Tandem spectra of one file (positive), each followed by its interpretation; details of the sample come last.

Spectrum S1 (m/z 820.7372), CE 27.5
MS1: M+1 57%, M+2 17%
67.0546=14 "C5H7+";
69.0702=20 "C5H9+";
81.0702=26 "C6H9+";
83.0858=29 "C6H11+";
95.0859=43 "C7H11+";
97.1015=17 "C7H13+";
109.1016=29 "C8H13+";
121.1016=16 "C9H13+";
135.1173=15 "C10H15+";
265.2537=20 "C18H33O+";
521.4584=100 "C33H61O4+";
549.4899=39 "C35H65O4+";
575.5046=19 "C37H67O4+";
603.5370=27 "C39H71O4+"
What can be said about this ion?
[M+NH4]+ of TG 48:2, C51H94O6 (rule-based lipid annotation). Sum composition; the individual chains are not resolved. Eluted at 20.2 min.

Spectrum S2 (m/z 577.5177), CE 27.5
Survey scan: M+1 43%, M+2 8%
57.0704=76 "C4H9+";
67.0546=39 "C5H7+";
69.0702=58 "C5H9+";
71.0858=60 "C5H11+";
81.0701=64 "C6H9+";
83.0858=73 "C6H11+";
85.1015=38 "C6H13+";
95.0859=100 "C7H11+";
97.1015=47 "C7H13+";
109.1015=55 "C8H13+";
111.1173=24 "C8H15+";
123.1173=26 "C9H15+";
135.1172=28 "C10H15+";
577.5197=83 "precursor"
Which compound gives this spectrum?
The ion is C37H69O4+. Class: Glycerolipids. Estimated probability 1.00. Eluted at 20.2 min.

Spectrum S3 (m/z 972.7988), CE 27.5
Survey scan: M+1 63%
69.0702=48 "C5H9+";
79.0544=54 "C6H7+";
81.0702=91 "C6H9+";
91.0544=62 "C7H7+";
93.0701=87 "C7H9+";
95.0858=93 "C7H11+";
105.0702=57 "C8H9+";
107.0859=57 "C8H11+";
109.1016=51 "C8H13+";
119.0858=62 "C9H11+";
121.1015=87 "C9H13+";
133.1017=49 "C10H13+";
135.1172=54 "C10H15+";
339.2897=100 "C21H39O3+"
Best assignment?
triacylglycerol; TG 60:10; C63H102O6; [M+NH4]+. Eluted at 20.2 min.

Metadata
Sample origin: Mus musculus
Acquired on: Thermo Q Exactive Orbitrap
Material: blood plasma
Medium: linoleic acid-enriched diet
Treatment: dimethyl fumarate
Sample metadata: chromatography: Reversed phase; Thermo Acclaim C30 (150 x 2.1mm,3um); diet: LA
Dataset: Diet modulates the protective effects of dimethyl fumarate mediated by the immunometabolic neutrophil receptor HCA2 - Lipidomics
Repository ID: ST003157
